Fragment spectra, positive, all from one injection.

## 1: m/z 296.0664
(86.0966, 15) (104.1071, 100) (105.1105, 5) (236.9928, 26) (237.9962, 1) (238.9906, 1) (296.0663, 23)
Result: [M+K]+ of C8H20NO6P: Glycero-3-phosphocholine, C[N+](C)(C)CCOP(=O)([O-])OCC(O)CO. RT 0.3 min.
Ranked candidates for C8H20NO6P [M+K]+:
- Glycero-3-phosphocholine, C[N+](C)(C)CCOP(=O)([O-])OCC(O)CO: 0.95
- not listed: 0.05
Peak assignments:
- 86.0966 C5H12N+
- 104.1071 C5H14NO+ choline
- 236.9928 C5H11KO6P+ (*CCOP(=O)([O-])OCC(O)CO)
- 296.0663 C8H20KNO6P+ (precursor)

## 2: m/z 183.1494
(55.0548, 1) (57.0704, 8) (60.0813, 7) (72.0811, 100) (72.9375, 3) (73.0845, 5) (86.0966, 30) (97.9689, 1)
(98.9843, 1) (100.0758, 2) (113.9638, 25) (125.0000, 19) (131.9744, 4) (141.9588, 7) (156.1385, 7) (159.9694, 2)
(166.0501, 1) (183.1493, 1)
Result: Ion C10H19N2O+, likely [M+H]+ of C10H18N2O; structure open. RT 0.4 min.
Peak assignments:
- 57.0704 C4H9+
- 60.0813 C3H10N+
- 72.0811 C4H10N+
- 86.0966 C5H12N+ loss of C5H7NO
- 156.1385 C9H18NO+ loss of HCN
- 183.1493 C10H19N2O+ (precursor)

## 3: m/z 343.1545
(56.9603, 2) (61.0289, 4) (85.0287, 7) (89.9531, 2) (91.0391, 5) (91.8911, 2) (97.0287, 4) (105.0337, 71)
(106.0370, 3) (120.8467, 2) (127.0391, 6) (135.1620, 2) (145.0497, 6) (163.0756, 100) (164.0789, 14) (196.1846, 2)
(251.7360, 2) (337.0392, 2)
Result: Composition C20H23O5+; not identified further. RT 1.2 min.
Peak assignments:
- 85.0287 C4H5O2+
- 91.0391 C3H7O3+
- 105.0337 C7H5O+
- 127.0391 C6H7O3+
- 145.0497 C6H9O4+
- 163.0756 C10H11O2+

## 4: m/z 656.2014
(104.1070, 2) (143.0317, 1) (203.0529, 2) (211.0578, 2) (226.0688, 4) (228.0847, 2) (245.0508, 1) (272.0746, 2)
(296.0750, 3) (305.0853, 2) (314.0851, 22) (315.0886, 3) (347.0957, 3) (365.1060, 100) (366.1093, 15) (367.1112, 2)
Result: [M+Na]+ of C23H39NO19: Glycan 3'-Sialyllactose, CC(=O)NC1C(O)CC(OC2C(O)C(CO)OC(OC3C(CO)OC(O)C(O)C3O)C2O)(C(=O)O)OC1C(O)C(O)CO, or an isomer much like it. RT 0.3 min.
Ranked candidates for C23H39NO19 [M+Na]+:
- Glycan 3'-Sialyllactose, CC(=O)NC1C(O)CC(OC2C(O)C(CO)OC(OC3C(CO)OC(O)C(O)C3O)C2O)(C(=O)O)OC1C(O)C(O)CO: 0.05
- CC(=O)NC1C(O)CC(OCC2OC(OC(C(O)CO)C(O)C(O)C=O)C(O)C(O)C2O)(C(=O)O)OC1C(O)C(O)CO: 0.05
- CC(=O)NC1C(O)CC(OC2C(CO)OC(OC3C(CO)OC(O)C(O)C3O)C(O)C2O)(C(=O)O)OC1C(O)C(O)CO: 0.04
- CC(=O)NC1C(O)CC(OC2C(O)C(CO)OC(OCC3OC(O)C(O)C(O)C3O)C2O)(C(=O)O)OC1C(O)C(O)CO: 0.03
- not listed: 0.83
Peak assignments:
- 314.0851 C11H17NNaO8+
- 365.1060 C12H22NaO11+

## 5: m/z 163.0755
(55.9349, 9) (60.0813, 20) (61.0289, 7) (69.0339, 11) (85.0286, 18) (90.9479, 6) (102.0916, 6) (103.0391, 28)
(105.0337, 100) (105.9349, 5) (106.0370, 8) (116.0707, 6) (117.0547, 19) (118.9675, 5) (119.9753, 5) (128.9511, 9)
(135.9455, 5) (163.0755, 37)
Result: Composition C10H11O2+; not identified further. May be an in-source fragment. RT 0.7 min.
Peak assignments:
- 61.0289 C2H5O2+
- 69.0339 C4H5O+ loss of C6H6O
- 85.0286 C4H5O2+ loss of C6H6
- 105.0337 C7H5O+ loss of C3H6O
- 163.0755 C10H11O2+ (precursor)

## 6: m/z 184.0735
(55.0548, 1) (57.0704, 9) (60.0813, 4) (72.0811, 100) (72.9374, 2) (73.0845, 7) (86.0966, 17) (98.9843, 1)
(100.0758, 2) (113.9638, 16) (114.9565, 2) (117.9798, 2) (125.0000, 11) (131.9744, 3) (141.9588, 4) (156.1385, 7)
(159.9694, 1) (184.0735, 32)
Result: Composition C5H15NO4P+; not identified further. RT 0.6 min.
Ranked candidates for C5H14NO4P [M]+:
- Phosphocholine, C[N+](C)(C)CCOP(=O)([O-])O: 0.27
- not listed: 0.73
Peak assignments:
- 57.0704 C4H9+
- 60.0813 C3H10N+
- 72.0811 C4H10N+
- 86.0966 C5H12N+ loss of H3PO4
- 125.0000 C2H6O4P+ loss of C3H9N
- 184.0735 C5H15NO4P+ (precursor)

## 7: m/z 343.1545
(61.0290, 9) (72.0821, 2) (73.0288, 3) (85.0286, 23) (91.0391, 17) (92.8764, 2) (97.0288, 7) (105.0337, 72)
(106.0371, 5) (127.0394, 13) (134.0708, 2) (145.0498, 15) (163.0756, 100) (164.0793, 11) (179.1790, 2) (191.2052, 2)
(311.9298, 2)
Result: Composition C20H23O5+; not identified further. RT 0.9 min.
Peak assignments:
- 61.0290 C2H5O2+
- 85.0286 C4H5O2+
- 91.0391 C3H7O3+
- 97.0288 C5H5O2+
- 105.0337 C7H5O+
- 127.0394 C6H7O3+
- 145.0498 C6H9O4+
- 163.0756 C10H11O2+

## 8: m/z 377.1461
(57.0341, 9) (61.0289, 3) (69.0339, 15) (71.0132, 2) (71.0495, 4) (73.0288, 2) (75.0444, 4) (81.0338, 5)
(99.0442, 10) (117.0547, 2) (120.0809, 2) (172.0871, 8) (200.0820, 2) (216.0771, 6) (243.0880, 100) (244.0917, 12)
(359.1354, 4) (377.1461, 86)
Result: C17H20N4O6, seen as [M+H]+. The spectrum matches Riboflavin, Cc1cc2nc3c(=O)[nH]c(=O)nc-3n(CC(O)C(O)C(O)CO)c2cc1C (MSI level 2). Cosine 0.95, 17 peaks. RT 0.8 min.
Peak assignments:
- 57.0341 C3H5O+
- 61.0289 C2H5O2+
- 69.0339 C4H5O+
- 71.0132 C3H3O2+
- 71.0495 C4H7O+
- 73.0288 C3H5O2+
- 75.0444 C3H7O2+
- 81.0338 C5H5O+
- 99.0442 C5H7O2+
- 117.0547 C5H9O3+
- 172.0871 C10H10N3+
- 200.0820 C11H10N3O+
- 216.0771 C11H10N3O2+
- 243.0880 C12H11N4O2+ (*n1c2nc(=O)[nH]c(=O)c-2nc2cc(C)c(C)cc21)
- 359.1354 C17H19N4O5+ loss of H2O
- 377.1461 C17H21N4O6+ (precursor)

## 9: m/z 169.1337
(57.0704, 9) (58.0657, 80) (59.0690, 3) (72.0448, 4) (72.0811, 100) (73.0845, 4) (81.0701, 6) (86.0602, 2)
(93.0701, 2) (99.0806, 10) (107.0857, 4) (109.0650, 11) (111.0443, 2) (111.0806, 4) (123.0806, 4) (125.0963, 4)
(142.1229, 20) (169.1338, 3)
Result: Ion C9H17N2O+, likely [M+H]+ of C9H16N2O; structure open. RT 0.8 min.
Peak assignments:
- 57.0704 C4H9+
- 58.0657 C3H8N+
- 72.0811 C4H10N+ loss of C5H7NO
- 81.0701 C6H9+ loss of C3H8N2O
- 99.0806 C6H11O+ loss of C3H6N2
- 109.0650 C7H9O+ loss of C2H8N2
- 111.0806 C7H11O+ loss of C2H6N2
- 142.1229 C8H16NO+ loss of HCN
- 169.1338 C9H17N2O+ (precursor)

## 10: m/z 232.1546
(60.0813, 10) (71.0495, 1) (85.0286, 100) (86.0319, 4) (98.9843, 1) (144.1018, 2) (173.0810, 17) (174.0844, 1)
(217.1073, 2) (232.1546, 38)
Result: [M+H]+ of CAR 4:0, C11H21NO4; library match, given at the level the spectrum supports. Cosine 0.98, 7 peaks. RT 0.4 min.
Peak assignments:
- 60.0813 C3H10N+
- 71.0495 C4H7O+
- 85.0286 C4H5O2+
- 144.1018 C7H14NO2+ loss of C4H8O2
- 173.0810 C8H13O4+ loss of C3H9N
- 232.1546 C11H22NO4+ (precursor)

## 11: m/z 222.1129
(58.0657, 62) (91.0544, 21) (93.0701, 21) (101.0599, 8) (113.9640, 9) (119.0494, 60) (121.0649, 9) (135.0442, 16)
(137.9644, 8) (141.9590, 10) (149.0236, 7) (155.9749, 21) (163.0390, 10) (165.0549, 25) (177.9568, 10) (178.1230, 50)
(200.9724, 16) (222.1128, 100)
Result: Composition C12H16NO3+; not identified further. RT 1.6 min.
Peak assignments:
- 58.0657 C3H8N+
- 91.0544 C7H7+
- 93.0701 C7H9+
- 101.0599 C5H9O2+
- 119.0494 C8H7O+
- 121.0649 C8H9O+
- 135.0442 C8H7O2+ loss of C4H9NO
- 149.0236 C8H5O3+ loss of C4H11N
- 163.0390 C9H7O3+ loss of C3H9N
- 165.0549 C9H9O3+ loss of C3H7N
- 178.1230 C11H16NO+ loss of CO2
- 222.1128 C12H16NO3+ (precursor)

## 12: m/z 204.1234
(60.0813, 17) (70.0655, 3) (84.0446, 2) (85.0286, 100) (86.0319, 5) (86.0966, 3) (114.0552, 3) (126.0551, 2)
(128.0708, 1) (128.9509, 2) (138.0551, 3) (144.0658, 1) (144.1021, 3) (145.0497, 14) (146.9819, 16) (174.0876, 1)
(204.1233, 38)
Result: [M]+ of Acetylcarnitine (C9H18NO4); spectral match. CC(=O)OC(CC(=O)O)C[N+](C)(C)C A positional isomer or stereoisomer could give the same spectrum. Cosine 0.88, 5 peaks. RT 0.3 min.
Peak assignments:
- 60.0813 C3H10N+ protonated trimethylamine
- 85.0286 C4H5O2+ acylcarnitine marker
- 144.1021 C7H14NO2+ loss of C2H4O2
- 145.0497 C6H9O4+ (*CC(CC(=O)O)OC(C)=O)
- 204.1233 C9H18NO4+ (precursor)

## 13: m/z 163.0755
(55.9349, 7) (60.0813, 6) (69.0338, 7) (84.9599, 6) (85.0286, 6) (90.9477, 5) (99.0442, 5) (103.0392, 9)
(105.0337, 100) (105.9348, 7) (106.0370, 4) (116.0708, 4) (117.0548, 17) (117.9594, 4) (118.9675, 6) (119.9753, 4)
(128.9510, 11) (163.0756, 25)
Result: Composition C10H11O2+; not identified further. May be an in-source fragment. RT 1.2 min.
Peak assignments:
- 69.0338 C4H5O+ loss of C6H6O
- 85.0286 C4H5O2+ loss of C6H6
- 99.0442 C5H7O2+ loss of C5H4
- 105.0337 C7H5O+ loss of C3H6O
- 163.0756 C10H11O2+ (precursor)

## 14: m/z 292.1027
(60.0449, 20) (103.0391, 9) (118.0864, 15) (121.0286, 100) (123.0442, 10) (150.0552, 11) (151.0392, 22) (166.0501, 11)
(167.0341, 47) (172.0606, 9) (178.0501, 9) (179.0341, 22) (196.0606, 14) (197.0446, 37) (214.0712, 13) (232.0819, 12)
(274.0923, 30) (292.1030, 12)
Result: Composition C11H18NO8+; not identified further. Likely class: Organooxygen compounds. RT 0.3 min.
Peak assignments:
- 60.0449 C2H6NO+
- 103.0391 C4H7O3+
- 118.0864 C5H12NO2+
- 121.0286 C7H5O2+
- 123.0442 C7H7O2+
- 150.0552 C8H8NO2+
- 151.0392 C8H7O3+
- 166.0501 C8H8NO3+
- 167.0341 C8H7O4+
- 172.0606 C7H10NO4+
- 178.0501 C9H8NO3+
- 179.0341 C9H7O4+
- 196.0606 C9H10NO4+ loss of C2H8O4
- 197.0446 C9H9O5+ loss of C2H9NO3
- 214.0712 C9H12NO5+ loss of C2H6O3
- 232.0819 C9H14NO6+ loss of C2H4O2
- 274.0923 C11H16NO7+ loss of H2O
- 292.1030 C11H18NO8+ (precursor)

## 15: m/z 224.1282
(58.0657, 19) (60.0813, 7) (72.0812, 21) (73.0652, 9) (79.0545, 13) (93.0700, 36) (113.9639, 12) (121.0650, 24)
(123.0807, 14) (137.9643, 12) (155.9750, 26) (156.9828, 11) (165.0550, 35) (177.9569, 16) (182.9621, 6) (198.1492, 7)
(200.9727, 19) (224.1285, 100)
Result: Composition C12H18NO3+; not identified further. RT 0.8 min.
Peak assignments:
- 58.0657 C3H8N+
- 60.0813 C3H10N+
- 72.0812 C4H10N+
- 73.0652 C4H9O+
- 79.0545 C6H7+
- 93.0700 C7H9+
- 121.0650 C8H9O+
- 123.0807 C8H11O+
- 165.0550 C9H9O3+ loss of C3H9N
- 224.1285 C12H18NO3+ (precursor)

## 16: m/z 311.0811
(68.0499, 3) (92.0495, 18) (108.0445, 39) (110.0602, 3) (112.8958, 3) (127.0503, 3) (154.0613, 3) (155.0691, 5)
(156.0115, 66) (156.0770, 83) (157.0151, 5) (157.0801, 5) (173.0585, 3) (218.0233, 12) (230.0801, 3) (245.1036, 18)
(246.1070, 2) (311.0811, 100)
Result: [M+H]+, C12H14N4O4S, COc1cc(NS(=O)(=O)c2ccc(N)cc2)nc(OC)n1, Sulfadimethoxine [level 2] Ambiguous: Sulfadoxine (COc1ncnc(NS(=O)(=O)c2ccc(N)cc2)c1OC) fits too. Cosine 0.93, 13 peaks. RT 0.3 min.
Peak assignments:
- 92.0495 C6H6N+
- 108.0445 C6H6NO+
- 110.0602 C6H8NO+
- 127.0503 C5H7N2O2+
- 154.0613 C6H8N3O2+
- 156.0115 C6H6NO2S+
- 156.0770 C6H10N3O2+
- 218.0233 C6H8N3O4S+ loss of C6H7N
- 245.1036 C12H13N4O2+ loss of H2O2S
- 311.0811 C12H15N4O4S+ (precursor)

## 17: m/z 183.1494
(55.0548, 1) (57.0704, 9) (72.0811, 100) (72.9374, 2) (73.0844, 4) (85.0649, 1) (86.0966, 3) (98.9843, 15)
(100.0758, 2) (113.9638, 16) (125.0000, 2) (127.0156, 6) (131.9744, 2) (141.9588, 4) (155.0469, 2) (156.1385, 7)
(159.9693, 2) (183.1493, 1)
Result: Ion C10H19N2O+, likely [M+H]+ of C10H18N2O; structure open. RT 0.8 min.
Peak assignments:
- 57.0704 C4H9+
- 72.0811 C4H10N+
- 156.1385 C9H18NO+ loss of HCN
- 183.1493 C10H19N2O+ (precursor)

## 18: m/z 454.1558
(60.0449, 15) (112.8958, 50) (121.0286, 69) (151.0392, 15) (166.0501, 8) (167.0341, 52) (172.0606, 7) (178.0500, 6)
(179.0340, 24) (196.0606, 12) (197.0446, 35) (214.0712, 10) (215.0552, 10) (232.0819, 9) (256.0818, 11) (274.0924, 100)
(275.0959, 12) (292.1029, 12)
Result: Composition C17H28NO13+; not identified further. RT 0.3 min.
Peak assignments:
- 60.0449 C2H6NO+
- 121.0286 C7H5O2+
- 151.0392 C8H7O3+
- 166.0501 C8H8NO3+
- 167.0341 C8H7O4+
- 172.0606 C7H10NO4+
- 178.0500 C9H8NO3+
- 179.0340 C9H7O4+
- 196.0606 C9H10NO4+
- 197.0446 C9H9O5+
- 214.0712 C9H12NO5+
- 215.0552 C9H11O6+
- 232.0819 C9H14NO6+
- 256.0818 C11H14NO6+
- 274.0924 C11H16NO7+
- 292.1029 C11H18NO8+

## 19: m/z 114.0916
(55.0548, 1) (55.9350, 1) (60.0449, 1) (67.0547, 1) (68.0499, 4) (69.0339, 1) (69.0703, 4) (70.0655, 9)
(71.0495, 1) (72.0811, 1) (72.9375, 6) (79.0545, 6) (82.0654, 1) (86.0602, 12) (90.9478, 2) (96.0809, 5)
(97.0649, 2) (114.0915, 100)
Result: Composition C6H12NO+; not identified further. RT 0.4 min.
Peak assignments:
- 55.0548 C4H7+ loss of C2H5NO
- 60.0449 C2H6NO+ loss of C4H6
- 67.0547 C5H7+ loss of CH5NO
- 68.0499 C4H6N+ loss of C2H6O
- 69.0339 C4H5O+ loss of C2H7N
- 69.0703 C5H9+ loss of CH3NO
- 70.0655 C4H8N+ loss of C2H4O
- 71.0495 C4H7O+ loss of C2H5N
- 72.0811 C4H10N+ loss of C2H2O
- 79.0545 C6H7+ loss of H2O + NH3
- 82.0654 C5H8N+ loss of CH4O
- 86.0602 C4H8NO+ loss of C2H4
- 96.0809 C6H10N+ loss of H2O
- 97.0649 C6H9O+ loss of NH3
- 114.0915 C6H12NO+ (precursor)

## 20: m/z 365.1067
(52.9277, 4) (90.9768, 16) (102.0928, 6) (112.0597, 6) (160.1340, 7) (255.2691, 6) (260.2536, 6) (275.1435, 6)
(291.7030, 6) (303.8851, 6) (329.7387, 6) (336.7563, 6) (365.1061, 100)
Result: Not annotated. RT 1.0 min.

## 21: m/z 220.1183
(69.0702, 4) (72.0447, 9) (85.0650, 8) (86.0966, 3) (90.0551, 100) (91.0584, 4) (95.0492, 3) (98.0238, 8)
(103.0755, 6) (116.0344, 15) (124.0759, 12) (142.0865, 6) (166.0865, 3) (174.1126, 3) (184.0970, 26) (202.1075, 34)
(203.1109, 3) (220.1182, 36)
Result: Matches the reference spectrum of pantothenic acid. Formula C9H17NO5, ion [M+H]+, structure CC(C)(CO)C(O)C(=O)NCCC(=O)O. RT 0.4 min.
Peak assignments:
- 69.0702 C5H9+
- 72.0447 C3H6NO+
- 85.0650 C5H9O+
- 86.0966 C5H12N+
- 90.0551 C3H8NO2+
- 95.0492 C6H7O+
- 98.0238 C4H4NO2+
- 103.0755 C5H11O2+ (*C(O)C(C)(C)CO)
- 116.0344 C4H6NO3+ (*C(=O)NCCC(=O)O)
- 124.0759 C7H10NO+ loss of C2H8O4
- 142.0865 C7H12NO2+ loss of C2H6O3
- 166.0865 C9H12NO2+ loss of 3 H2O
- 174.1126 C8H16NO3+ loss of CH2O2
- 184.0970 C9H14NO3+ loss of 2 H2O
- 202.1075 C9H16NO4+ loss of H2O
- 220.1182 C9H18NO5+ (precursor)

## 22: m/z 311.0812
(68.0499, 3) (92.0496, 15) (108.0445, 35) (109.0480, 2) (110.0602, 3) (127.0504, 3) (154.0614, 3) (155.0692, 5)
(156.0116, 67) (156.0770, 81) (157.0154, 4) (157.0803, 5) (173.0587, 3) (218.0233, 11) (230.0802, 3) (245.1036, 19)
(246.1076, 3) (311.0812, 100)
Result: Sulfadimethoxine, C12H14N4O4S, [M+H]+, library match (level 2). SMILES COc1cc(NS(=O)(=O)c2ccc(N)cc2)nc(OC)n1 Ambiguous: Sulfadoxine (COc1ncnc(NS(=O)(=O)c2ccc(N)cc2)c1OC) fits too. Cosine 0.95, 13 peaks. RT 0.9 min.
Peak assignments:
- 92.0496 C6H6N+
- 108.0445 C6H6NO+
- 110.0602 C6H8NO+
- 127.0504 C5H7N2O2+
- 154.0614 C6H8N3O2+
- 156.0116 C6H6NO2S+
- 156.0770 C6H10N3O2+
- 218.0233 C6H8N3O4S+ loss of C6H7N
- 245.1036 C12H13N4O2+ loss of H2O2S
- 311.0812 C12H15N4O4S+ (precursor)

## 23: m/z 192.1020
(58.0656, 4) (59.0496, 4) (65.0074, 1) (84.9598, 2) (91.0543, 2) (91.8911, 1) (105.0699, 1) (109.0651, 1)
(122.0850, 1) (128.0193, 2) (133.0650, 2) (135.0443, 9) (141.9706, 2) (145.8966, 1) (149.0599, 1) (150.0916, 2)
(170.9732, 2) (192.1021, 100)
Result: Composition C11H14NO2+; not identified further. RT 0.7 min.
Peak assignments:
- 58.0656 C3H8N+
- 59.0496 C3H7O+
- 91.0543 C7H7+
- 105.0699 C8H9+ loss of C3H5NO2
- 109.0651 C7H9O+ loss of C4H5NO
- 133.0650 C9H9O+ loss of C2H5NO
- 135.0443 C8H7O2+ loss of C3H7N
- 149.0599 C9H9O2+ loss of C2H5N
- 150.0916 C9H12NO+ loss of C2H2O
- 192.1021 C11H14NO2+ (precursor)

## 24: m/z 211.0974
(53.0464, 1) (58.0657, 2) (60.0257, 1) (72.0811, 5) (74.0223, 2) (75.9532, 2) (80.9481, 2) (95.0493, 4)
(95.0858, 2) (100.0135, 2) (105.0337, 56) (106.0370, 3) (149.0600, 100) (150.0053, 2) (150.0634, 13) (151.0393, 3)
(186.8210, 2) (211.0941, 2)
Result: Ion C11H15O4+, likely [M+H]+ of C11H14O4; structure open. Likely class: Benzene and substituted derivatives. RT 0.9 min.
Ranked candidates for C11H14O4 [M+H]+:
- 2-(2-Hydroxyethoxy)ethyl benzoate, O=C(OCCOCCO)c1ccccc1: 0.57
- not listed: 0.43
Peak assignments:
- 105.0337 C7H5O+
- 149.0600 C9H9O2+ loss of C2H6O2

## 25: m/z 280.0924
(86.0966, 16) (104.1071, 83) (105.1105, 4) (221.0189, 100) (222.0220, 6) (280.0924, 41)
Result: [M+Na]+ of C8H20NO6P: Glycero-3-phosphocholine, C[N+](C)(C)CCOP(=O)([O-])OCC(O)CO. RT 0.3 min.
Ranked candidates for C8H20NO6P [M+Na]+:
- Glycero-3-phosphocholine, C[N+](C)(C)CCOP(=O)([O-])OCC(O)CO: 0.98
- not listed: 0.02
Peak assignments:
- 86.0966 C5H12N+
- 104.1071 C5H14NO+ choline
- 221.0189 C5H11NaO6P+ (*CCOP(=O)([O-])OCC(O)CO)
- 280.0924 C8H20NNaO6P+ (precursor)

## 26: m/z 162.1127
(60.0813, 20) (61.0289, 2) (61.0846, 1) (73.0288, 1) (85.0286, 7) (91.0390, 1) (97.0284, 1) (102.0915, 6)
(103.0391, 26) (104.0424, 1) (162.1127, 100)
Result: Composition C7H16NO3+; not identified further. RT 0.2 min.
Peak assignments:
- 60.0813 C3H10N+
- 61.0289 C2H5O2+
- 85.0286 C4H5O2+ loss of C3H11NO
- 102.0915 C5H12NO+ loss of C2H4O2
- 103.0391 C4H7O3+ loss of C3H9N
- 162.1127 C7H16NO3+ (precursor)

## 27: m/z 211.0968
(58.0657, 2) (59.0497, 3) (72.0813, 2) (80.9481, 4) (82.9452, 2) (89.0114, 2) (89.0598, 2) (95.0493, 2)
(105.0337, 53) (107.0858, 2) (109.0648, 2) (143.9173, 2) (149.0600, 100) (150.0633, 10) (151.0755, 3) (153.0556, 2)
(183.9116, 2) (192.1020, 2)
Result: Ion C11H15O4+, likely [M+H]+ of C11H14O4; structure open. Likely class: Benzene and substituted derivatives. RT 0.6 min.
Ranked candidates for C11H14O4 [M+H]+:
- 2-(2-Hydroxyethoxy)ethyl benzoate, O=C(OCCOCCO)c1ccccc1: 0.56
- not listed: 0.44
Peak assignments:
- 105.0337 C7H5O+
- 149.0600 C9H9O2+ loss of C2H6O2

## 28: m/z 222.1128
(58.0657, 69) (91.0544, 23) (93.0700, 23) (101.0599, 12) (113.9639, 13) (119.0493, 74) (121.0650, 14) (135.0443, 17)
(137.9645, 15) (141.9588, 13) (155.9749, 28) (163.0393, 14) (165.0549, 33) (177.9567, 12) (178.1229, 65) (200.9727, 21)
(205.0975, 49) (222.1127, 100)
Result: Composition C12H16NO3+; not identified further. RT 0.6 min.
Peak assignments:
- 58.0657 C3H8N+
- 91.0544 C7H7+
- 93.0700 C7H9+
- 101.0599 C5H9O2+
- 119.0493 C8H7O+
- 121.0650 C8H9O+
- 135.0443 C8H7O2+ loss of C4H9NO
- 163.0393 C9H7O3+ loss of C3H9N
- 165.0549 C9H9O3+ loss of C3H7N
- 178.1229 C11H16NO+ loss of CO2
- 222.1127 C12H16NO3+ (precursor)

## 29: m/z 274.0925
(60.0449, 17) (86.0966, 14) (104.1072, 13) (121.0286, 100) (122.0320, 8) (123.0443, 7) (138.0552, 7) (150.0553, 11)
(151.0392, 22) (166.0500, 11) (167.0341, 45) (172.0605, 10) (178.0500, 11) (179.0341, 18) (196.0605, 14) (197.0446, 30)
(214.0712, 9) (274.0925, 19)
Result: Composition C11H16NO7+; not identified further. RT 0.3 min.
Peak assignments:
- 60.0449 C2H6NO+
- 86.0966 C5H12N+
- 121.0286 C7H5O2+
- 123.0443 C7H7O2+
- 138.0552 C7H8NO2+
- 150.0553 C8H8NO2+
- 151.0392 C8H7O3+
- 166.0500 C8H8NO3+
- 167.0341 C8H7O4+
- 172.0605 C7H10NO4+
- 178.0500 C9H8NO3+ loss of C2H8O4
- 179.0341 C9H7O4+ loss of C2H9NO3
- 196.0605 C9H10NO4+ loss of C2H6O3
- 197.0446 C9H9O5+ loss of C2H7NO2
- 214.0712 C9H12NO5+ loss of C2H4O2
- 274.0925 C11H16NO7+ (precursor)

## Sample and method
Species: Mus musculus
Instrument: Q Exactive
Sample: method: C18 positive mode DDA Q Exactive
Data set: Maternal Infant Mouse Antibiotics
